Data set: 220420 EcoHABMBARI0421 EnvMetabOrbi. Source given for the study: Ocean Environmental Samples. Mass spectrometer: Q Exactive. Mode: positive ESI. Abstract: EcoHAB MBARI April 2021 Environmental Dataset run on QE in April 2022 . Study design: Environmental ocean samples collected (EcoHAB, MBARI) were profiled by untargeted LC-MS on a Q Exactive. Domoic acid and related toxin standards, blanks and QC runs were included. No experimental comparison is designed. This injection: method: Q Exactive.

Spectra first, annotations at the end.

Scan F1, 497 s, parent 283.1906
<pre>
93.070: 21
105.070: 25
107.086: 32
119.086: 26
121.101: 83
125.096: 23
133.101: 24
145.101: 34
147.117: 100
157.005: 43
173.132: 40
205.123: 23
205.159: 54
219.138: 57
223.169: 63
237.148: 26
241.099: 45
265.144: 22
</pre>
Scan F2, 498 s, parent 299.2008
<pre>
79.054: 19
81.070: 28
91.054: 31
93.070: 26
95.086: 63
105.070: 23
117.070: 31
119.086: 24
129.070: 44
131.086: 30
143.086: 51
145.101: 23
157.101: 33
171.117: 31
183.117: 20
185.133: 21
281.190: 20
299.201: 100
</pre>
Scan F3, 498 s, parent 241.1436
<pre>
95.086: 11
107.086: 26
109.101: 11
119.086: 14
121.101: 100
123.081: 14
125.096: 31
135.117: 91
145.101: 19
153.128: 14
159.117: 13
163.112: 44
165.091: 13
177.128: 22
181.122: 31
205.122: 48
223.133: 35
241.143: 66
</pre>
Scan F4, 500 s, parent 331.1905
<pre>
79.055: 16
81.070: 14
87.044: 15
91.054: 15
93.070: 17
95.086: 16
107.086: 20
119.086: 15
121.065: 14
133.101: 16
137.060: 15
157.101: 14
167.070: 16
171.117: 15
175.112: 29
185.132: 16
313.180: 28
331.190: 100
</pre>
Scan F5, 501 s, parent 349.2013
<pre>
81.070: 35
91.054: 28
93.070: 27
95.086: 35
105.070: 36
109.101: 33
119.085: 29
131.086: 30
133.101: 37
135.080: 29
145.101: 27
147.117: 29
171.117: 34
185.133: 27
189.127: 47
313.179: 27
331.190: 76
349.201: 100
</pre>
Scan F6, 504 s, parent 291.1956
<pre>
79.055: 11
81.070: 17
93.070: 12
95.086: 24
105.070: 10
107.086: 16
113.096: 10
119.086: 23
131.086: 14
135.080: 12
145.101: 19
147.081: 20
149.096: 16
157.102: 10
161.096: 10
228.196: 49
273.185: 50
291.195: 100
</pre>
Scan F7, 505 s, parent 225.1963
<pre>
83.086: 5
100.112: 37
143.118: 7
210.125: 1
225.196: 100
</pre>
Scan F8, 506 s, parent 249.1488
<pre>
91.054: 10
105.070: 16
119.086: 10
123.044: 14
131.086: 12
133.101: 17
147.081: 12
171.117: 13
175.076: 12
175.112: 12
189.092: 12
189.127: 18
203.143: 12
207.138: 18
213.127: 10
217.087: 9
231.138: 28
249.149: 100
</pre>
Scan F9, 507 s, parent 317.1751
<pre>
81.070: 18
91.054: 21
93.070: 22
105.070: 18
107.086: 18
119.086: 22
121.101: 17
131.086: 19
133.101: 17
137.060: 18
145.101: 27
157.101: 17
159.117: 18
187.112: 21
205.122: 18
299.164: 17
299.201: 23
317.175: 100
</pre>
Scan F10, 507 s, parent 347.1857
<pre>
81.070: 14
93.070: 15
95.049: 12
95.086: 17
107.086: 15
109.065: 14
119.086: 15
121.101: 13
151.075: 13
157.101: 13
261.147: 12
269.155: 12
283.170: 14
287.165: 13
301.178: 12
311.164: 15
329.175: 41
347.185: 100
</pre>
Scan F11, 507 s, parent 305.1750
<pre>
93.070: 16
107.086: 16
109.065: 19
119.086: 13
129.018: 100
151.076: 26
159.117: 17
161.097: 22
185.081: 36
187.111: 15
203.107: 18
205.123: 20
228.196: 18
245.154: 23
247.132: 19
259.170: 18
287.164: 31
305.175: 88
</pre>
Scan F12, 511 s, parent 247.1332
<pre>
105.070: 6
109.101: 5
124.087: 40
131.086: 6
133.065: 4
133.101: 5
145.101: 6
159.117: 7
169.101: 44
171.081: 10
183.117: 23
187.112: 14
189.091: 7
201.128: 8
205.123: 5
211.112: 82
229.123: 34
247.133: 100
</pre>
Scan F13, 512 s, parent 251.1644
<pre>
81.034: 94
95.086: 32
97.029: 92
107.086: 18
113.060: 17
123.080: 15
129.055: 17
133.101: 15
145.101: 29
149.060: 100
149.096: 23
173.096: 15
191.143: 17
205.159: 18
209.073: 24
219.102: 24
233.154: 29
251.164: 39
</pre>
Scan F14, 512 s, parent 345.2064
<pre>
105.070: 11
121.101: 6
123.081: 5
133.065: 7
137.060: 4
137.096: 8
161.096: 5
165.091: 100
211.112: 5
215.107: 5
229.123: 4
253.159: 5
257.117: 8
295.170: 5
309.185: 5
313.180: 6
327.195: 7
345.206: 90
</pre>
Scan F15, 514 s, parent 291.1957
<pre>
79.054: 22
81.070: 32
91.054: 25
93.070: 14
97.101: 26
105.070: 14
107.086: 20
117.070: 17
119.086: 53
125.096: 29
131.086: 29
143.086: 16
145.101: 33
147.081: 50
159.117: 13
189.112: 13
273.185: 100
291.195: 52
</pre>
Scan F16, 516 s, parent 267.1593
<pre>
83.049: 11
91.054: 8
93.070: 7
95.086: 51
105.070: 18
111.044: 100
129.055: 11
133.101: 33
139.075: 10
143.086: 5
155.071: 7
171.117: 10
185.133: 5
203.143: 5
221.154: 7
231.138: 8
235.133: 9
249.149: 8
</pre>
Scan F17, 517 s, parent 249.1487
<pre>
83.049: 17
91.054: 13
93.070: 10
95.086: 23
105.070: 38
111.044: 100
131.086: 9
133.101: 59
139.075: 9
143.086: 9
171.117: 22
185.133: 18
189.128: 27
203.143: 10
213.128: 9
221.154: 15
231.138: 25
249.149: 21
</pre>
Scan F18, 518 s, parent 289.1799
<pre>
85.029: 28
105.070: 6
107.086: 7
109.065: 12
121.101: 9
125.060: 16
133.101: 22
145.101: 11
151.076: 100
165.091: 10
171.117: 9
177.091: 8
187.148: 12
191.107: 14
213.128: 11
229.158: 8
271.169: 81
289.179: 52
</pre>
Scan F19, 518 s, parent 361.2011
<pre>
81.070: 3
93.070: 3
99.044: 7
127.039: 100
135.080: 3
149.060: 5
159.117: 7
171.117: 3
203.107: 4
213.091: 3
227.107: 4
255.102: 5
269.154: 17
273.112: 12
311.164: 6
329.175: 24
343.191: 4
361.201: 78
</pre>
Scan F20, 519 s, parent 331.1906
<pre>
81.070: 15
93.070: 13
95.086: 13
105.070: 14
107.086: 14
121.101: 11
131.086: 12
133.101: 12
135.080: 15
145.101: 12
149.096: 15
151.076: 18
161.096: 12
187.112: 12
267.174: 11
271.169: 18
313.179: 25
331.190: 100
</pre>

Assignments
F1 (283.1906): Likely formula C16H26O4 ([M+H]+, ion C16H27O4+). Confidence 0.80.
Assigned peaks: m/z 93.070 C7H9+; m/z 105.070 C8H9+; m/z 107.086 C8H11+; m/z 119.086 C9H11+; m/z 121.101 C9H13+; m/z 125.096 C8H13O+; m/z 133.101 C10H13+; m/z 145.101 C11H13+; m/z 147.117 C11H15+; m/z 173.132 C13H17+; m/z 205.123 C13H17O2+ loss of C3H10O2; m/z 205.159 C14H21O+ loss of C2H6O3; m/z 219.138 C14H19O2+ loss of C2H8O2; m/z 223.169 C14H23O2+ loss of C2H4O2; m/z 237.148 C14H21O3+ loss of C2H6O
F2 (299.2008): Ion formula C20H27O2+; adduct and structure open.
Assigned peaks: m/z 79.054 C6H7+; m/z 81.070 C6H9+; m/z 91.054 C7H7+; m/z 93.070 C7H9+; m/z 95.086 C7H11+; m/z 105.070 C8H9+; m/z 117.070 C9H9+; m/z 119.086 C9H11+; m/z 129.070 C10H9+; m/z 131.086 C10H11+; m/z 143.086 C11H11+; m/z 145.101 C11H13+; m/z 157.101 C12H13+; m/z 171.117 C13H15+; m/z 183.117 C14H15+; m/z 185.133 C14H17+; m/z 281.190 C20H25O+ loss of H2O; m/z 299.201 precursor
F3 (241.1436): Likely formula C13H20O4 ([M+H]+, ion C13H21O4+). Confidence 0.96.
Assigned peaks: m/z 95.086 C7H11+; m/z 107.086 C8H11+; m/z 109.101 C8H13+; m/z 119.086 C9H11+; m/z 121.101 C9H13+; m/z 123.081 C8H11O+; m/z 125.096 C8H13O+; m/z 135.117 C10H15+; m/z 145.101 C11H13+ loss of C2H8O4; m/z 153.128 C10H17O+ loss of C3H4O3; m/z 159.117 C12H15+ loss of CH6O4; m/z 163.112 C11H15O+ loss of C2H6O3; m/z 165.091 C10H13O2+ loss of C3H8O2; m/z 177.128 C12H17O+ loss of CH2O2 + H2O; m/z 181.122 C11H17O2+ loss of C2H4O2; m/z 205.122 C13H17O2+ loss of 2 H2O; m/z 223.133 C13H19O3+ loss of H2O; m/z 241.143 precursor
F4 (331.1905): Ion formula C20H27O4+; adduct and structure open. Confidence 1.00.
Assigned peaks: m/z 79.055 C6H7+; m/z 81.070 C6H9+; m/z 87.044 C4H7O2+; m/z 91.054 C7H7+; m/z 93.070 C7H9+; m/z 95.086 C7H11+; m/z 107.086 C8H11+; m/z 119.086 C9H11+; m/z 121.065 C8H9O+; m/z 133.101 C10H13+; m/z 137.060 C8H9O2+; m/z 157.101 C12H13+; m/z 167.070 C9H11O3+; m/z 171.117 C13H15+; m/z 175.112 C12H15O+; m/z 185.132 C14H17+; m/z 313.180 C20H25O3+ loss of H2O; m/z 331.190 precursor
F5 (349.2013): Ion formula C20H29O5+; adduct and structure open. Confidence 1.00.
Assigned peaks: m/z 81.070 C6H9+; m/z 91.054 C7H7+; m/z 93.070 C7H9+; m/z 95.086 C7H11+; m/z 105.070 C8H9+; m/z 109.101 C8H13+; m/z 119.085 C9H11+; m/z 131.086 C10H11+; m/z 133.101 C10H13+; m/z 135.080 C9H11O+; m/z 145.101 C11H13+; m/z 147.117 C11H15+; m/z 171.117 C13H15+; m/z 185.133 C14H17+; m/z 189.127 C13H17O+; m/z 313.179 C20H25O3+ loss of 2 H2O; m/z 331.190 C20H27O4+ loss of H2O; m/z 349.201 precursor
F6 (291.1956): Ion formula C18H27O3+; adduct and structure open.
Assigned peaks: m/z 79.055 C6H7+; m/z 81.070 C6H9+; m/z 93.070 C7H9+; m/z 95.086 C7H11+; m/z 105.070 C8H9+; m/z 107.086 C8H11+; m/z 113.096 C7H13O+; m/z 119.086 C9H11+; m/z 131.086 C10H11+; m/z 135.080 C9H11O+; m/z 145.101 C11H13+; m/z 147.081 C10H11O+; m/z 149.096 C10H13O+; m/z 157.102 C12H13+; m/z 161.096 C11H13O+; m/z 273.185 C18H25O2+ loss of H2O; m/z 291.195 precursor
F7 (225.1963): C13H24N2O, seen as [M+H]+; assigned to Dicyclohexylurea, O=C(NC1CCCCC1)NC1CCCCC1. Likely class: Organic carbonic acids and derivatives.
Assigned peaks: m/z 83.086 C6H11+ from *C1CCCCC1; m/z 100.112 C6H14N+ from *NC1CCCCC1; m/z 143.118 C7H15N2O+ from *NC(=O)NC1CCCCC1; m/z 225.196 precursor
Structure candidates for C13H24N2O [M+H]+, most likely first: Dicyclohexylurea, O=C(NC1CCCCC1)NC1CCCCC1 98%; not listed 2%
F8 (249.1488): Ion formula C15H21O3+; adduct and structure open.
Assigned peaks: m/z 91.054 C7H7+; m/z 105.070 C8H9+; m/z 119.086 C9H11+; m/z 123.044 C7H7O2+; m/z 131.086 C10H11+; m/z 133.101 C10H13+; m/z 147.081 C10H11O+; m/z 171.117 C13H15+ loss of C2H6O3; m/z 175.076 C11H11O2+ loss of C4H10O; m/z 175.112 C12H15O+ loss of C3H6O2; m/z 189.092 C12H13O2+ loss of C3H8O; m/z 189.127 C13H17O+ loss of C2H4O2; m/z 203.143 C14H19O+ loss of CH2O2; m/z 207.138 C13H19O2+ loss of C2H2O; m/z 213.127 C15H17O+ loss of 2 H2O; m/z 231.138 C15H19O2+ loss of H2O; m/z 249.149 precursor
F9 (317.1751): Ion formula C19H25O4+; adduct and structure open. Confidence 0.99.
Assigned peaks: m/z 81.070 C6H9+; m/z 91.054 C7H7+; m/z 93.070 C7H9+; m/z 105.070 C8H9+; m/z 107.086 C8H11+; m/z 119.086 C9H11+; m/z 121.101 C9H13+; m/z 131.086 C10H11+; m/z 133.101 C10H13+; m/z 137.060 C8H9O2+; m/z 145.101 C11H13+; m/z 157.101 C12H13+; m/z 159.117 C12H15+; m/z 187.112 C13H15O+; m/z 205.122 C13H17O2+; m/z 299.164 C19H23O3+ loss of H2O; m/z 317.175 precursor
Structure candidates for C19H24O4 [M+H]+, most likely first: CC12CCC3C(CC(=O)C4=CC(=O)CCC43C)C1CC(=O)OC2 4%; CC1=C2C=C3CCC4C(C)(C)OC(=O)CC4(C)C3CC2OC1=O 4%; gibberellin A9, C=C1CC23CC1CCC2C12CCCC(C)(C(=O)O1)C2C3C(=O)O 3%; not listed 89%
F10 (347.1857): Ion formula C20H27O5+; adduct and structure open. Confidence 0.99.
Assigned peaks: m/z 81.070 C6H9+; m/z 93.070 C7H9+; m/z 95.049 C6H7O+; m/z 95.086 C7H11+; m/z 107.086 C8H11+; m/z 109.065 C7H9O+; m/z 119.086 C9H11+; m/z 121.101 C9H13+; m/z 151.075 C9H11O2+; m/z 157.101 C12H13+; m/z 283.170 C19H23O2+ loss of CH2O2 + H2O; m/z 287.165 C18H23O3+ loss of C2H4O2; m/z 311.164 C20H23O3+ loss of 2 H2O; m/z 329.175 C20H25O4+ loss of H2O; m/z 347.185 precursor
F11 (305.1750): Ion formula C18H25O4+; adduct and structure open.
Assigned peaks: m/z 93.070 C7H9+; m/z 107.086 C8H11+; m/z 109.065 C7H9O+; m/z 119.086 C9H11+; m/z 129.018 C5H5O4+; m/z 151.076 C9H11O2+; m/z 159.117 C12H15+; m/z 161.097 C11H13O+; m/z 185.081 C9H13O4+; m/z 187.111 C13H15O+; m/z 203.107 C13H15O2+; m/z 205.123 C13H17O2+; m/z 245.154 C16H21O2+ loss of C2H4O2; m/z 247.132 C15H19O3+ loss of C3H6O; m/z 259.170 C17H23O2+ loss of CH2O2; m/z 287.164 C18H23O3+ loss of H2O; m/z 305.175 precursor
F12 (247.1332): Ion formula C15H19O3+; adduct and structure open.
Assigned peaks: m/z 105.070 C8H9+; m/z 109.101 C8H13+; m/z 131.086 C10H11+; m/z 133.065 C9H9O+; m/z 133.101 C10H13+; m/z 145.101 C11H13+; m/z 159.117 C12H15+ loss of C3H4O3; m/z 169.101 C13H13+ loss of C2H6O3; m/z 171.081 C12H11O+ loss of C3H8O2; m/z 183.117 C14H15+ loss of CH2O2 + H2O; m/z 187.112 C13H15O+ loss of C2H4O2; m/z 189.091 C12H13O2+ loss of C3H6O; m/z 201.128 C14H17O+ loss of CH2O2; m/z 205.123 C13H17O2+ loss of C2H2O; m/z 211.112 C15H15O+ loss of 2 H2O; m/z 229.123 C15H17O2+ loss of H2O; m/z 247.133 precursor
F13 (251.1644): Ion formula C15H23O3+; adduct and structure open. Confidence 1.00.
Assigned peaks: m/z 81.034 C5H5O+; m/z 95.086 C7H11+; m/z 97.029 C5H5O2+; m/z 107.086 C8H11+; m/z 113.060 C6H9O2+; m/z 123.080 C8H11O+; m/z 129.055 C6H9O3+; m/z 133.101 C10H13+; m/z 145.101 C11H13+; m/z 149.060 C9H9O2+; m/z 149.096 C10H13O+; m/z 173.096 C12H13O+ loss of C3H10O2; m/z 191.143 C13H19O+ loss of C2H4O2; m/z 205.159 C14H21O+ loss of CH2O2; m/z 233.154 C15H21O2+ loss of H2O; m/z 251.164 precursor
F14 (345.2064): Ion formula C21H29O4+; adduct and structure open.
Assigned peaks: m/z 105.070 C8H9+; m/z 121.101 C9H13+; m/z 123.081 C8H11O+; m/z 133.065 C9H9O+; m/z 137.096 C9H13O+; m/z 161.096 C11H13O+; m/z 165.091 C10H13O2+; m/z 211.112 C15H15O+; m/z 215.107 C14H15O2+; m/z 253.159 C18H21O+ loss of C3H8O3; m/z 257.117 C16H17O3+ loss of C5H12O; m/z 295.170 C20H23O2+ loss of CH6O2; m/z 309.185 C21H25O2+ loss of 2 H2O; m/z 313.180 C20H25O3+ loss of CH4O; m/z 327.195 C21H27O3+ loss of H2O; m/z 345.206 precursor
F15 (291.1957): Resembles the [M+H-2H2O]+ spectrum of FA 18:2;O3 (m/z 293.2111); the precursor differs by -H2. (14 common, 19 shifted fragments) Ion formula C18H27O3+. Treat the relationship as a lead only.
Assigned peaks: m/z 79.054 C6H7+; m/z 81.070 C6H9+; m/z 91.054 C7H7+; m/z 93.070 C7H9+; m/z 97.101 C7H13+; m/z 105.070 C8H9+; m/z 107.086 C8H11+; m/z 117.070 C9H9+; m/z 119.086 C9H11+; m/z 125.096 C8H13O+; m/z 131.086 C10H11+; m/z 143.086 C11H11+; m/z 145.101 C11H13+; m/z 147.081 C10H11O+; m/z 159.117 C12H15+; m/z 273.185 C18H25O2+ loss of H2O; m/z 291.195 precursor
F16 (267.1593): Ion formula C15H23O4+; adduct and structure open. Confidence 1.00.
Assigned peaks: m/z 83.049 C5H7O+; m/z 91.054 C7H7+; m/z 93.070 C7H9+; m/z 95.086 C7H11+; m/z 105.070 C8H9+; m/z 111.044 C6H7O2+; m/z 129.055 C6H9O3+; m/z 133.101 C10H13+; m/z 139.075 C8H11O2+; m/z 143.086 C11H11+; m/z 155.071 C8H11O3+; m/z 171.117 C13H15+ loss of C2H8O4; m/z 185.133 C14H17+ loss of CH6O4; m/z 203.143 C14H19O+ loss of CH2O2 + H2O; m/z 221.154 C14H21O2+ loss of CH2O2; m/z 231.138 C15H19O2+ loss of 2 H2O; m/z 235.133 C14H19O3+ loss of CH4O; m/z 249.149 C15H21O3+ loss of H2O
F17 (249.1487): Ion formula C15H21O3+; adduct and structure open. Confidence 1.00.
Assigned peaks: m/z 83.049 C5H7O+; m/z 91.054 C7H7+; m/z 93.070 C7H9+; m/z 95.086 C7H11+; m/z 105.070 C8H9+; m/z 111.044 C6H7O2+; m/z 131.086 C10H11+; m/z 133.101 C10H13+; m/z 139.075 C8H11O2+; m/z 143.086 C11H11+; m/z 171.117 C13H15+ loss of C2H6O3; m/z 185.133 C14H17+ loss of CH2O2 + H2O; m/z 189.128 C13H17O+ loss of C2H4O2; m/z 203.143 C14H19O+ loss of CH2O2; m/z 213.128 C15H17O+ loss of 2 H2O; m/z 221.154 C14H21O2+ loss of CO; m/z 231.138 C15H19O2+ loss of H2O; m/z 249.149 precursor
F18 (289.1799): Ion formula C18H25O3+; adduct and structure open. Confidence 1.00.
Assigned peaks: m/z 85.029 C4H5O2+; m/z 105.070 C8H9+; m/z 107.086 C8H11+; m/z 109.065 C7H9O+; m/z 121.101 C9H13+; m/z 125.060 C7H9O2+; m/z 133.101 C10H13+; m/z 145.101 C11H13+; m/z 151.076 C9H11O2+; m/z 165.091 C10H13O2+; m/z 171.117 C13H15+; m/z 177.091 C11H13O2+; m/z 187.148 C14H19+; m/z 191.107 C12H15O2+ loss of C6H10O; m/z 213.128 C15H17O+ loss of C3H8O2; m/z 229.158 C16H21O+ loss of C2H4O2; m/z 271.169 C18H23O2+ loss of H2O; m/z 289.179 precursor
F19 (361.2011): Ion formula C21H29O5+; adduct and structure open. Confidence 0.98.
Assigned peaks: m/z 99.044 C5H7O2+; m/z 127.039 C6H7O3+; m/z 149.060 C9H9O2+; m/z 159.117 C12H15+; m/z 227.107 C15H15O2+; m/z 269.154 C18H21O2+ loss of C3H8O3; m/z 273.112 C16H17O4+ loss of C5H12O; m/z 311.164 C20H23O3+ loss of CH6O2; m/z 329.175 C20H25O4+ loss of CH4O; m/z 343.191 C21H27O4+ loss of H2O; m/z 361.201 precursor
F20 (331.1906): Ion formula C20H27O4+; adduct and structure open.
Assigned peaks: m/z 81.070 C6H9+; m/z 93.070 C7H9+; m/z 95.086 C7H11+; m/z 105.070 C8H9+; m/z 107.086 C8H11+; m/z 121.101 C9H13+; m/z 131.086 C10H11+; m/z 133.101 C10H13+; m/z 135.080 C9H11O+; m/z 145.101 C11H13+; m/z 149.096 C10H13O+; m/z 151.076 C9H11O2+; m/z 161.096 C11H13O+; m/z 187.112 C13H15O+; m/z 267.174 C19H23O+ loss of CH2O2 + H2O; m/z 271.169 C18H23O2+ loss of C2H4O2; m/z 313.179 C20H25O3+ loss of H2O; m/z 331.190 precursor
